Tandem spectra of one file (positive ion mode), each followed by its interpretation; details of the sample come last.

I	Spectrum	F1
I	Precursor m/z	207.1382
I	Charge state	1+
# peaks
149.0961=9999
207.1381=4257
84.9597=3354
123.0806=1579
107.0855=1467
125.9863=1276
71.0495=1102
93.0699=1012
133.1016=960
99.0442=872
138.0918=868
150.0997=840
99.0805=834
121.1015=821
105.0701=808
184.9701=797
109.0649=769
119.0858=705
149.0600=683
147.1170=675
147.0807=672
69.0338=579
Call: Ion formula C13H19O2+; adduct and structure open. Possibly formed in the source. RT 2.5 min.
Annotated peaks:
207.1381: precursor
149.0961: C10H13O+ (C3H6O lost)
149.0600: C9H9O2+ (C4H10 lost)
147.1170: C11H15+ (C2H4O2 lost)
147.0807: C10H11O+ (C3H8O lost)
133.1016: C10H13+ (C3H6O2 lost)
123.0806: C8H11O+ (C5H8O lost)
121.1015: C9H13+ (C4H6O2 lost)
119.0858: C9H11+ (C4H8O2 lost)
109.0649: C7H9O+ (C6H10O lost)
107.0855: C8H11+
105.0701: C8H9+
99.0805: C6H11O+
99.0442: C5H7O2+
93.0699: C7H9+
71.0495: C4H7O+
69.0338: C4H5O+

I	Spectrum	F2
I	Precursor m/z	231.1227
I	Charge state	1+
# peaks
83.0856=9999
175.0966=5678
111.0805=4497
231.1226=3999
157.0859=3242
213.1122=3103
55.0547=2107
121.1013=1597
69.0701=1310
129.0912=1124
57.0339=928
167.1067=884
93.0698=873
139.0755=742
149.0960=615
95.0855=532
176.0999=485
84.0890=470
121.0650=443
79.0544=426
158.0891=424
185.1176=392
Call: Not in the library, but it fragments like Suberyl glycine (O=C(O)CCCCCCC(=O)NCC(=O)O) offset by -0.9952 = +CH -N. Formula C11H18O5, [M+H]+. The scaffold is a hypothesis. RT 2.6 min.
Annotated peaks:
231.1226: precursor
213.1122: C11H17O4+ (H2O lost)
185.1176: C10H17O3+ (CH2O2 lost)
175.0966: C8H15O4+ (C3H4O lost)
167.1067: C10H15O2+ (CH2O2 + H2O lost)
157.0859: C8H13O3+ (C3H6O2 lost)
149.0960: C10H13O+ (CH6O4 lost)
139.0755: C8H11O2+ (C3H8O3 lost)
129.0912: C7H13O2+
121.0650: C8H9O+
111.0805: C7H11O+
95.0855: C7H11+
93.0698: C7H9+
83.0856: C6H11+
79.0544: C6H7+
69.0701: C5H9+
55.0547: C4H7+

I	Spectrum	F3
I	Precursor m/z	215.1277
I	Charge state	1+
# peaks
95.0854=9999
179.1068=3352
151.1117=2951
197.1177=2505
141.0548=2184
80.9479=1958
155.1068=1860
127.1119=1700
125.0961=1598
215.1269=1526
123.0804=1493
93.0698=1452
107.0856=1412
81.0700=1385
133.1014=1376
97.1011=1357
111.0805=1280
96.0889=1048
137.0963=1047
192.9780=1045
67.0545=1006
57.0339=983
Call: Ion formula C11H19O4+; adduct and structure open. Possibly formed in the source. RT 2.5 min.
Annotated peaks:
215.1269: precursor
197.1177: C11H17O3+ (H2O lost)
179.1068: C11H15O2+ (2 H2O lost)
155.1068: C9H15O2+ (C2H4O2 lost)
151.1117: C10H15O+ (CH2O2 + H2O lost)
141.0548: C7H9O3+ (C4H10O lost)
137.0963: C9H13O+ (C2H6O3 lost)
133.1014: C10H13+ (CH6O4 lost)
127.1119: C8H15O+ (C3H4O3 lost)
125.0961: C8H13O+ (C3H6O3 lost)
123.0804: C8H11O+ (C3H8O3 lost)
111.0805: C7H11O+
107.0856: C8H11+
97.1011: C7H13+
95.0854: C7H11+
93.0698: C7H9+
81.0700: C6H9+
67.0545: C5H7+
57.0339: C3H5O+

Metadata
Species: Homo sapiens
Mass spectrometer: Q Exactive
Study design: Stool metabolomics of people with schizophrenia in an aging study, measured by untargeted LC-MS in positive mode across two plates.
This injection: clinical group: schizophrenia; material: stool; method: positive mode, Q Exactive
Title: Schizophrenia and aging study
